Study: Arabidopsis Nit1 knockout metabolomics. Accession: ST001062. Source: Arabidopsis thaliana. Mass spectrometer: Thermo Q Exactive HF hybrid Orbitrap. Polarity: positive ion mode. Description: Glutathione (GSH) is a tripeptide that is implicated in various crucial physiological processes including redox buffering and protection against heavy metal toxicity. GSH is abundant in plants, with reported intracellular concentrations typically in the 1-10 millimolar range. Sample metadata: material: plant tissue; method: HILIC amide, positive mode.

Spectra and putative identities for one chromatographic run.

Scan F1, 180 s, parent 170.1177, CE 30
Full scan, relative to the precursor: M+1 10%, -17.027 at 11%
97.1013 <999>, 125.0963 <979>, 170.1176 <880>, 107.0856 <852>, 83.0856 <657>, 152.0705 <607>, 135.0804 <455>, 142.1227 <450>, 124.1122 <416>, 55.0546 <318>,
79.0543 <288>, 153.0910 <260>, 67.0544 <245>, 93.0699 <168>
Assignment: Composition C9H16NO2+; not identified further.
Peak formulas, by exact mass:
- 170.1176: C9H16NO2+ (precursor)
- 153.0910: C9H13O2+ (loss of NH3)
- 142.1227: C8H16NO+ (loss of CO)
- 135.0804: C9H11O+ (loss of H2O + NH3)
- 125.0963: C8H13O+ (loss of CH3NO)
- 124.1122: C8H14N+ (loss of CH2O2)
- 107.0856: C8H11+ (loss of CH5NO2)
- 97.1013: C7H13+ (loss of C2H3NO2)
- 93.0699: C7H9+ (loss of C2H7NO2)
- 83.0856: C6H11+ (loss of C3H5NO2)
- 79.0543: C6H7+ (loss of C3H9NO2)
- 67.0544: C5H7+
- 55.0546: C4H7+

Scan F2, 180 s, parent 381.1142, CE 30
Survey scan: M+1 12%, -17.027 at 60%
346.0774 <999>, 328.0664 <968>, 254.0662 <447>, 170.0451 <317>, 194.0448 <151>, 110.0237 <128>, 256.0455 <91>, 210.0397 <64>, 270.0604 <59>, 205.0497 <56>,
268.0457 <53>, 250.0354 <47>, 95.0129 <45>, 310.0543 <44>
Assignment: Ion C13H21N2O11+, likely [M+NH4]+ of C13H17NO11; structure open.
Peak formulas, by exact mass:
- 346.0774: C13H16NO10+ (loss of H2O + NH3)
- 328.0664: C13H14NO9+ (loss of 2 H2O + NH3)
- 270.0604: C11H12NO7+
- 268.0457: C11H10NO7+
- 256.0455: C10H10NO7+
- 254.0662: C11H12NO6+
- 250.0354: C11H8NO6+
- 205.0497: C11H9O4+
- 194.0448: C9H8NO4+
- 170.0451: C7H8NO4+
- 110.0237: C5H4NO2+
- 95.0129: C5H3O2+

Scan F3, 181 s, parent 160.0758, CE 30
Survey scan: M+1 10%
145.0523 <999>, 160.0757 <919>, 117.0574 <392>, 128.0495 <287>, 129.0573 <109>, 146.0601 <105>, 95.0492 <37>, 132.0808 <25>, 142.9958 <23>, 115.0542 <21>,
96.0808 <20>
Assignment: Composition C10H10NO+; not identified further. May be an in-source fragment.
Peak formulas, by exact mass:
- 160.0757: C10H10NO+ (precursor)
- 146.0601: C9H8NO+ (loss of CH2)
- 145.0523: C9H7NO+•
- 129.0573: C9H7N+•
- 128.0495: C9H6N+ (loss of CH4O)
- 117.0574: C8H7N+•

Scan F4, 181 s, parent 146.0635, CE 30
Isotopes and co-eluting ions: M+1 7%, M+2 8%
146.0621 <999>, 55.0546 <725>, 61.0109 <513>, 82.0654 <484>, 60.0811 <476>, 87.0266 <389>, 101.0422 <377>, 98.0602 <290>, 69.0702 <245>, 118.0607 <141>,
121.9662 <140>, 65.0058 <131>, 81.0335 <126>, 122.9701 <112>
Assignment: Composition C6H12NOS+; not identified further.
Peak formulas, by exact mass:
- 146.0621: C6H12NOS+ (precursor)
- 101.0422: C5H9S+ (loss of CH3NO)
- 98.0602: C5H8NO+ (loss of CH4S)
- 87.0266: C4H7S+ (loss of C2H5NO)
- 82.0654: C5H8N+ (loss of CH4OS)
- 81.0335: C5H5O+ (loss of CH7NS)
- 69.0702: C5H9+ (loss of CH3NOS)
- 65.0058: CH5OS+ (loss of C5H7N)
- 61.0109: C2H5S+ (loss of C4H7NO)
- 60.0811: C3H10N+ (loss of C3H2OS)
- 55.0546: C4H7+ (loss of C2H5NOS)

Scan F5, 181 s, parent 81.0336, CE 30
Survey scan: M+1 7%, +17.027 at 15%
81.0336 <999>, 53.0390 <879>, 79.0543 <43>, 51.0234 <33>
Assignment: Composition C5H5O+; not identified further.
Peak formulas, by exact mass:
- 81.0336: C5H5O+ (precursor)
- 53.0390: C4H5+ (loss of CO)

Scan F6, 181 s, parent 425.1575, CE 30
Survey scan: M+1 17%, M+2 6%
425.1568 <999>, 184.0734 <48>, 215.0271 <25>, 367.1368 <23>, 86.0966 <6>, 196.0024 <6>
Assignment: Unassigned.

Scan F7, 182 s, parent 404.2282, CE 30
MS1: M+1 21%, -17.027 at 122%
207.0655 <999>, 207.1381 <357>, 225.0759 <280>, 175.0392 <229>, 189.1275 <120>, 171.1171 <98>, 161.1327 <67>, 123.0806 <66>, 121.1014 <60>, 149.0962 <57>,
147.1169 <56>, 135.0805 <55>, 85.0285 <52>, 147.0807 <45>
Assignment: Ion C19H34NO8+, likely [M+NH4]+ of C19H30O8; structure open.
Peak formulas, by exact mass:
- 207.1381: C13H19O2+
- 207.0655: C11H11O4+
- 189.1275: C13H17O+
- 175.0392: C10H7O3+
- 171.1171: C13H15+
- 161.1327: C12H17+
- 149.0962: C10H13O+
- 147.1169: C11H15+
- 147.0807: C10H11O+
- 135.0805: C9H11O+
- 123.0806: C8H11O+
- 121.1014: C9H13+
- 85.0285: C4H5O2+

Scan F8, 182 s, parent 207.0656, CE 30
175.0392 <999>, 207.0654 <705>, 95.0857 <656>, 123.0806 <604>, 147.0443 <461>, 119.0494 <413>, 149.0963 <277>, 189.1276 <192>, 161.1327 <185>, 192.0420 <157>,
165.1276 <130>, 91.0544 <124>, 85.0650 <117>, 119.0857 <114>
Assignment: Composition C11H11O4+; not identified further. Likely class: Cinnamic acids and derivatives. May be an in-source fragment.
Peak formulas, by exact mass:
- 207.0654: C11H11O4+ (precursor)
- 192.0420: C10H8O4+•
- 175.0392: C10H7O3+ (loss of CH4O)
- 147.0443: C9H7O2+ (loss of C2H4O2)
- 123.0806: C8H11O+ (loss of C3O3)
- 119.0857: C9H11+ (loss of C2O4)
- 119.0494: C8H7O+ (loss of C3H4O3)
- 91.0544: C7H7+

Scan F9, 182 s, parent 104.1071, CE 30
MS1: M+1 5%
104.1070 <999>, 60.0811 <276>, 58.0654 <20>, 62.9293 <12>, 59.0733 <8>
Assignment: [M]+ of C5H14NO: Choline, C[N+](C)(C)CCO. Likely class: Organonitrogen compounds.
Peak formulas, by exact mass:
- 104.1070: C5H14NO+ (precursor)
- 60.0811: C3H10N+ protonated trimethylamine
- 58.0654: C3H8N+ dimethyliminium
Ranked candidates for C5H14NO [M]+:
- Choline, C[N+](C)(C)CCO (93%)
- not listed (7%)

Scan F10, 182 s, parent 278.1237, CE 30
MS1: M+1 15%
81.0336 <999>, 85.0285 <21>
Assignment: Ion C11H20NO7+, likely [M+NH4]+ of C11H16O7; structure open. Likely class: Organooxygen compounds.
Peak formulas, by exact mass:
- 81.0336: C5H5O+
Ranked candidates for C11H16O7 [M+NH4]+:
- 2-(furan-2-ylmethoxy)-6-(hydroxymethyl)oxane-3,4,5-triol, OCC1OC(OCc2ccco2)C(O)C(O)C1O (in silico) (19%)
- beta-Furfuryl-beta-glucoside, OCC1OC(OCc2ccoc2)C(O)C(O)C1O (6%)
- not listed (75%)

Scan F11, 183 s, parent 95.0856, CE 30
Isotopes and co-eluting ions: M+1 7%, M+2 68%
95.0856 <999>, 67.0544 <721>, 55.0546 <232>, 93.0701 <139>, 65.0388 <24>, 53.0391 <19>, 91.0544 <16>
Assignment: Composition C7H11+; not identified further.
Peak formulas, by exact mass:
- 95.0856: C7H11+ (precursor)
- 67.0544: C5H7+ (loss of C2H4)
- 55.0546: C4H7+ (loss of C3H4)

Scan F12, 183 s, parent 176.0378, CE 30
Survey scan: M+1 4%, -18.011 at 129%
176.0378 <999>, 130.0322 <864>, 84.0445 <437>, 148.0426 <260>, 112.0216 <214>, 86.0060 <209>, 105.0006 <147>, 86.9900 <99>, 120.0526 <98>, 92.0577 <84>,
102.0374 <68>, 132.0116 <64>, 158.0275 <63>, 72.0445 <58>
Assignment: Composition C6H10NO3S+; not identified further. Likely class: Carboxylic acids and derivatives.
Peak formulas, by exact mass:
- 176.0378: C6H10NO3S+ (precursor)
- 158.0275: C6H8NO2S+ (loss of H2O)
- 148.0426: C5H10NO2S+ (loss of CO)
- 132.0116: C4H6NO2S+ (loss of C2H4O)
- 130.0322: C5H8NOS+ (loss of CH2O2)
- 112.0216: C5H6NS+ (loss of CH2O2 + H2O)
- 105.0006: C3H5O2S+ (loss of C3H5NO)
- 102.0374: C4H8NS+ (loss of C2H2O3)
- 86.9900: C3H3OS+ (loss of C3H7NO2)
- 86.0060: C3H4NS+ (loss of C3H6O3)
- 84.0445: C4H6NO+ (loss of C2H4O2S)
- 72.0445: C3H6NO+

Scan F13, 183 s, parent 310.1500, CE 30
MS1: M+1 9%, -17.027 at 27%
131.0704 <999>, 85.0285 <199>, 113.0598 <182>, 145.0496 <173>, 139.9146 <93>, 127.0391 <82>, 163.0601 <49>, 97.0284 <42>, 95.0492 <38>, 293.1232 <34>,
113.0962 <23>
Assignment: Ion C12H24NO8+, likely [M+NH4]+ of C12H20O8; structure open.
Peak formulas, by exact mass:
- 163.0601: C6H11O5+
- 145.0496: C6H9O4+
- 131.0704: C6H11O3+
- 127.0391: C6H7O3+
- 113.0598: C6H9O2+
- 97.0284: C5H5O2+
- 85.0285: C4H5O2+

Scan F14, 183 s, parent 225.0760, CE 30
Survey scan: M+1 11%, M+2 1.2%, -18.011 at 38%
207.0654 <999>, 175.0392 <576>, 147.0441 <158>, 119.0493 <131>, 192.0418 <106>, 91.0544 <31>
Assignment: Putatively Sinapic acid (C11H12O5, [M+H]+): COc1cc(C=CC(=O)O)cc(OC)c1O. (Cinnamic acids and derivatives).
Peak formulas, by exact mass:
- 207.0654: C11H11O4+ (loss of H2O)
- 192.0418: C10H8O4+•
- 175.0392: C10H7O3+ (loss of CH6O2)
- 147.0441: C9H7O2+ coumaroyl acylium
- 119.0493: C8H7O+
- 91.0544: C7H7+ benzyl/tropylium

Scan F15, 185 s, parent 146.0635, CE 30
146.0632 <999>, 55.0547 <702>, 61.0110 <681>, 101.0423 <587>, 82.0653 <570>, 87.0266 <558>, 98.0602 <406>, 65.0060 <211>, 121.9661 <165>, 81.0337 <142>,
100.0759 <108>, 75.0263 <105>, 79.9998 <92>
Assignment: Composition C6H12NOS+; not identified further. Likely class: Sulfoxides.
Peak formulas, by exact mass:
- 146.0632: C6H12NOS+ (precursor)
- 101.0423: C5H9S+ (loss of CH3NO)
- 100.0759: C5H10NO+ (loss of CH2S)
- 98.0602: C5H8NO+ (loss of CH4S)
- 87.0266: C4H7S+ (loss of C2H5NO)
- 82.0653: C5H8N+ (loss of CH4OS)
- 81.0337: C5H5O+ (loss of CH7NS)
- 75.0263: C3H7S+ (loss of C3H5NO)
- 65.0060: CH5OS+ (loss of C5H7N)
- 61.0110: C2H5S+ (loss of C4H7NO)
- 55.0547: C4H7+ (loss of C2H5NOS)

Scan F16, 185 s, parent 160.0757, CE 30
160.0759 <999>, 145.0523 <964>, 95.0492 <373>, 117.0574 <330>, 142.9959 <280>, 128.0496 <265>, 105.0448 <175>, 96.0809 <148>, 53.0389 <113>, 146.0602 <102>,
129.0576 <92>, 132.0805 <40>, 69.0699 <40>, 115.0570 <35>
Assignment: Composition C10H10NO+; not identified further.
Peak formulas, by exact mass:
- 160.0759: C10H10NO+ (precursor)
- 146.0602: C9H8NO+ (loss of CH2)
- 145.0523: C9H7NO+•
- 132.0805: C9H10N+ (loss of CO)
- 128.0496: C9H6N+ (loss of CH4O)
- 117.0574: C8H7N+•
- 95.0492: C6H7O+ (loss of C4H3N)
- 53.0389: C4H5+

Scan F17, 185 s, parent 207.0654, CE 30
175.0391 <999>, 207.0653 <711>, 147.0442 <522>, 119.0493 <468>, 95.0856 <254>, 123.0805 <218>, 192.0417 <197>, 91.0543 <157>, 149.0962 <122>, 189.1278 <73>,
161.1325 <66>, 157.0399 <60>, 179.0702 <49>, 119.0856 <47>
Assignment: Composition C11H11O4+; not identified further. Likely class: Cinnamic acids and derivatives. May be an in-source fragment.
Peak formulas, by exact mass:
- 207.0653: C11H11O4+ (precursor)
- 192.0417: C10H8O4+•
- 179.0702: C10H11O3+ (loss of CO)
- 175.0391: C10H7O3+ (loss of CH4O)
- 147.0442: C9H7O2+ (loss of C2H4O2)
- 123.0805: C8H11O+ (loss of C3O3)
- 119.0856: C9H11+ (loss of C2O4)
- 119.0493: C8H7O+ (loss of C3H4O3)
- 91.0543: C7H7+

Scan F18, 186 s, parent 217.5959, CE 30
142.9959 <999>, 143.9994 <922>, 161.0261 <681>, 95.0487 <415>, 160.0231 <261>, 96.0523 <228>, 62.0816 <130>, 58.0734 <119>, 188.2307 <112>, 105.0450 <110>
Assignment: Not annotated.

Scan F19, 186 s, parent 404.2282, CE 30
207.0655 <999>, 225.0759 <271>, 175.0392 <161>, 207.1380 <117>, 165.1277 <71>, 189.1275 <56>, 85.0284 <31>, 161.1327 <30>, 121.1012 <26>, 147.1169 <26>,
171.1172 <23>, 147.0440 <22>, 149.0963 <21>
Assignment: Ion C19H34NO8+, likely [M+NH4]+ of C19H30O8; structure open.
Peak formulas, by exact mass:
- 207.1380: C13H19O2+
- 207.0655: C11H11O4+
- 189.1275: C13H17O+
- 175.0392: C10H7O3+
- 165.1277: C11H17O+

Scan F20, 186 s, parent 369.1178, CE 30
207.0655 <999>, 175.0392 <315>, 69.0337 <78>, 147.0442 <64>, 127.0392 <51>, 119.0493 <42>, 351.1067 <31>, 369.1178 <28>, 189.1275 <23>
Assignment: Composition C17H21O9+; not identified further. Likely class: Cinnamic acids and derivatives.
Peak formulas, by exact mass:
- 369.1178: C17H21O9+ (precursor)
- 207.0655: C11H11O4+
- 175.0392: C10H7O3+
- 147.0442: C9H7O2+
- 127.0392: C6H7O3+
- 119.0493: C8H7O+
- 69.0337: C4H5O+

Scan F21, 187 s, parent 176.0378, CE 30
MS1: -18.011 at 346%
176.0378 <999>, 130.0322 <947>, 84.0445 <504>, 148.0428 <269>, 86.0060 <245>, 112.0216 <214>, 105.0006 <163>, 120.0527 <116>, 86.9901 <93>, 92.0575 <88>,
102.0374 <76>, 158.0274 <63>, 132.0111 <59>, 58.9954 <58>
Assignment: Composition C6H10NO3S+; not identified further. Likely class: Carboxylic acids and derivatives.
Peak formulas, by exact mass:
- 176.0378: C6H10NO3S+ (precursor)
- 158.0274: C6H8NO2S+ (loss of H2O)
- 148.0428: C5H10NO2S+ (loss of CO)
- 132.0111: C4H6NO2S+ (loss of C2H4O)
- 130.0322: C5H8NOS+ (loss of CH2O2)
- 112.0216: C5H6NS+ (loss of CH2O2 + H2O)
- 105.0006: C3H5O2S+ (loss of C3H5NO)
- 102.0374: C4H8NS+ (loss of C2H2O3)
- 86.9901: C3H3OS+ (loss of C3H7NO2)
- 86.0060: C3H4NS+ (loss of C3H6O3)
- 84.0445: C4H6NO+ (loss of C2H4O2S)
- 58.9954: C2H3S+
Ranked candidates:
- 2-acetyl-1,3-thiazolidine-4-carboxylic acid, CC(=O)C1NC(C(=O)O)CS1 as [M+H]+ (35%)
- 2-(1,2-dihydroxyethyl)-1,3-thiazolidine-4-carboxylic acid, O=C(O)C1CSC(C(O)CO)N1 as [M+H-H2O]+ (4%)
- O=CCC1NC(C(=O)O)CS1 as [M+H]+ (in silico) (3%)
- not listed (58%)

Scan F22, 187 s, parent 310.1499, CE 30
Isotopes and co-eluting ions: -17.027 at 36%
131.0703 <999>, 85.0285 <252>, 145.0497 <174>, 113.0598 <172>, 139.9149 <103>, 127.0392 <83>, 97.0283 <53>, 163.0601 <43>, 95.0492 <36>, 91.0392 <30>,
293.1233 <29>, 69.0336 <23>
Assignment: Ion C12H24NO8+, likely [M+NH4]+ of C12H20O8; structure open.
Peak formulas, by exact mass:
- 163.0601: C6H11O5+
- 145.0497: C6H9O4+
- 131.0703: C6H11O3+
- 127.0392: C6H7O3+
- 113.0598: C6H9O2+
- 97.0283: C5H5O2+
- 85.0285: C4H5O2+

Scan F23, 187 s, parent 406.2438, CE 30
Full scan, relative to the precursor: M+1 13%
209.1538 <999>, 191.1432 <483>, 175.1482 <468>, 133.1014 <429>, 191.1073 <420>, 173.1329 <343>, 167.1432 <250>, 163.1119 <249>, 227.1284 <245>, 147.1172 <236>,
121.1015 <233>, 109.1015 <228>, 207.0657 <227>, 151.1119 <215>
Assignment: Composition C19H36NO8+; not identified further. Likely class: Prenol lipids.
Peak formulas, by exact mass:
- 227.1284: C12H19O4+
- 209.1538: C13H21O2+
- 207.0657: C11H11O4+
- 191.1432: C13H19O+
- 191.1073: C12H15O2+
- 175.1482: C13H19+
- 173.1329: C13H17+
- 167.1432: C11H19O+
- 163.1119: C11H15O+
- 151.1119: C10H15O+
- 147.1172: C11H15+
- 133.1014: C10H13+
- 121.1015: C9H13+
- 109.1015: C8H13+

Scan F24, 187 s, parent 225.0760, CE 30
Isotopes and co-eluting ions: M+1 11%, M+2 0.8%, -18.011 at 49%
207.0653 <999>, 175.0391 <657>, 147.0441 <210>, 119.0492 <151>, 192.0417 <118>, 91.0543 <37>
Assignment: C11H12O5, seen as [M+H]+. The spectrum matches Sinapic acid, COc1cc(C=CC(=O)O)cc(OC)c1O (MSI level 2). Compound class: Cinnamic acids and derivatives. Possibly an in-source product of F19.
Peak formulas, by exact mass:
- 207.0653: C11H11O4+ (loss of H2O)
- 192.0417: C10H8O4+•
- 175.0391: C10H7O3+ (loss of CH6O2)
- 147.0441: C9H7O2+ coumaroyl acylium
- 119.0492: C8H7O+
- 91.0543: C7H7+ benzyl/tropylium

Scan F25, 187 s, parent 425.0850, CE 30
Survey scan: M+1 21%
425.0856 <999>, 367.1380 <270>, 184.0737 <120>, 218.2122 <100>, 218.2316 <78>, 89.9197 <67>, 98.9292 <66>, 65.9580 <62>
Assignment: Unassigned.

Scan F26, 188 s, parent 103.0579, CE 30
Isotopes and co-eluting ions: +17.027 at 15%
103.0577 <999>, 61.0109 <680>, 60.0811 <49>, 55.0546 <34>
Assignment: Composition C5H11S+; not identified further.
Peak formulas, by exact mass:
- 103.0577: C5H11S+ (precursor)
- 61.0109: C2H5S+ (loss of C3H6)
- 55.0546: C4H7+ (loss of CH4S)
Ranked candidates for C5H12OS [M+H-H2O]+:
- 4-methylsulanylbutan-2-ol, CSCCC(C)O (21%)
- 4-(Methylthio)butanol, CSCCCCO (7%)
- not listed (72%)

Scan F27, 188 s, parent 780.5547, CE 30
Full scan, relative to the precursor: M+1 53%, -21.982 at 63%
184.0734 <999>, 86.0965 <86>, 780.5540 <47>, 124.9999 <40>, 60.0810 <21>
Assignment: Ion C44H79NO8P+, likely [M+H]+ of C44H78NO8P; structure open. Likely class: Glycerophospholipids.
Peak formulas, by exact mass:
- 780.5540: C44H79NO8P+ (precursor)
- 184.0734: C5H15NO4P+
- 124.9999: C2H6O4P+
- 86.0965: C5H12N+

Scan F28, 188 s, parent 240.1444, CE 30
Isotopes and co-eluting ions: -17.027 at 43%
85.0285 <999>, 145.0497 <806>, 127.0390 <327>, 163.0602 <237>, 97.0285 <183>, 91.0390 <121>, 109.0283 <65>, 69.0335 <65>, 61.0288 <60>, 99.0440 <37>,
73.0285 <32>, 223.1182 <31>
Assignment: Ion C9H22NO6+, likely [M+NH4]+ of C9H18O6; structure open. Likely class: Organooxygen compounds.
Peak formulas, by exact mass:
- 163.0602: C6H11O5+ (loss of C3H11NO)
- 145.0497: C6H9O4+ (loss of C3H13NO2)
- 127.0390: C6H7O3+
- 109.0283: C6H5O2+
- 97.0285: C5H5O2+
- 91.0390: C3H7O3+
- 85.0285: C4H5O2+
- 69.0335: C4H5O+
- 61.0288: C2H5O2+
Ranked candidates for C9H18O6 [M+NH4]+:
- 2-(hydroxymethyl)-6-propan-2-yloxyoxane-3,4,5-triol, CC(C)OC1OC(CO)C(O)C(O)C1O (39%)
- 2-(hydroxymethyl)-6-propoxyoxane-3,4,5-triol, CCCOC1OC(CO)C(O)C(O)C1O (22%)
- not listed (39%)

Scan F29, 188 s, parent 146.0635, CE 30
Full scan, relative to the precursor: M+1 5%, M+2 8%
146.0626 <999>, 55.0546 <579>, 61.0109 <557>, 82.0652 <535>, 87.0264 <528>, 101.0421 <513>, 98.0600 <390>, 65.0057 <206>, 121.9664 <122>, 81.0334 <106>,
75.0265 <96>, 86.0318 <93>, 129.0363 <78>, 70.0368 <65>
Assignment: Composition C6H12NOS+; not identified further. Likely class: Sulfoxides.
Peak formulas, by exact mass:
- 146.0626: C6H12NOS+ (precursor)
- 129.0363: C6H9OS+ (loss of NH3)
- 101.0421: C5H9S+ (loss of CH3NO)
- 98.0600: C5H8NO+ (loss of CH4S)
- 87.0264: C4H7S+ (loss of C2H5NO)
- 82.0652: C5H8N+ (loss of CH4OS)
- 81.0334: C5H5O+ (loss of CH7NS)
- 75.0265: C3H7S+ (loss of C3H5NO)
- 65.0057: CH5OS+ (loss of C5H7N)
- 61.0109: C2H5S+ (loss of C4H7NO)
- 55.0546: C4H7+ (loss of C2H5NOS)

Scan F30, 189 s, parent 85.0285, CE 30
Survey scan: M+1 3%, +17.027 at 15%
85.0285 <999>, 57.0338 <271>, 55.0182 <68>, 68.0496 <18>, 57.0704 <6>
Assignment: Composition C4H5O2+; not identified further.
Peak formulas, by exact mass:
- 85.0285: C4H5O2+ (precursor)
- 57.0338: C3H5O+ (loss of CO)
- 55.0182: C3H3O+ (loss of CH2O)

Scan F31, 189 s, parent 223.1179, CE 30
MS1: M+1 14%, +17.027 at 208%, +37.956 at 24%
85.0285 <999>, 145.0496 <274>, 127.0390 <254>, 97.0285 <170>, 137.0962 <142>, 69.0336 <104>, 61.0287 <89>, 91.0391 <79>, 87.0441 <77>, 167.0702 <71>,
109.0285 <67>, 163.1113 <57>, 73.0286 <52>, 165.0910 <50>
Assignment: Ion C9H19O6+, likely [M+H]+ of C9H18O6; structure open. Likely class: Organooxygen compounds.
Peak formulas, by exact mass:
- 145.0496: C6H9O4+ (loss of C3H10O2)
- 127.0390: C6H7O3+ (loss of C3H12O3)
- 109.0285: C6H5O2+
- 97.0285: C5H5O2+
- 91.0391: C3H7O3+
- 87.0441: C4H7O2+
- 85.0285: C4H5O2+
- 73.0286: C3H5O2+
- 69.0336: C4H5O+
- 61.0287: C2H5O2+
Ranked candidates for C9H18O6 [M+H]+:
- 2-(hydroxymethyl)-6-propan-2-yloxyoxane-3,4,5-triol, CC(C)OC1OC(CO)C(O)C(O)C1O (14%)
- 2-(hydroxymethyl)-6-propoxyoxane-3,4,5-triol, CCCOC1OC(CO)C(O)C(O)C1O (6%)
- not listed (80%)

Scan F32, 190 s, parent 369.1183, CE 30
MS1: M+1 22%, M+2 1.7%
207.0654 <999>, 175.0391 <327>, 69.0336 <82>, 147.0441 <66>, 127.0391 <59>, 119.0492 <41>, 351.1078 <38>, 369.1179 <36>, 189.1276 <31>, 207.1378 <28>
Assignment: Composition C17H21O9+; not identified further. Likely class: Cinnamic acids and derivatives.
Peak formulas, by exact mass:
- 369.1179: C17H21O9+ (precursor)
- 207.0654: C11H11O4+
- 175.0391: C10H7O3+
- 147.0441: C9H7O2+
- 127.0391: C6H7O3+
- 119.0492: C8H7O+
- 69.0336: C4H5O+

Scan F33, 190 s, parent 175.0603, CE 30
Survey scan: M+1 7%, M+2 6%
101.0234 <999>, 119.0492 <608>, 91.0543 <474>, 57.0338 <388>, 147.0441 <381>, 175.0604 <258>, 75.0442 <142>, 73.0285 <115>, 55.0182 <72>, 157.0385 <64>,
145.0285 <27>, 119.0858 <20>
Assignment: Composition C7H11O5+; not identified further.
Peak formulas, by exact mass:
- 175.0604: C7H11O5+ (precursor)
- 101.0234: C4H5O3+ (loss of C3H6O2)
- 75.0442: C3H7O2+
- 73.0285: C3H5O2+
- 57.0338: C3H5O+
- 55.0182: C3H3O+
Ranked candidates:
- 4-(3,3-dihydroxypropoxy)-4-oxobutanoic acid, O=C(O)CCC(=O)OCCC(O)O as [M+H-H2O]+ (30%)
- 4-(2,3-dihydroxypropoxy)-4-oxobutanoic acid, O=C(O)CCC(=O)OCC(O)CO as [M+H-H2O]+ (12%)
- 2-(hydroxymethyl)-1,4-dioxocane-5,8-dione, O=C1CCC(=O)OC(CO)CO1 as [M+H]+ (7%)
- not listed (51%)
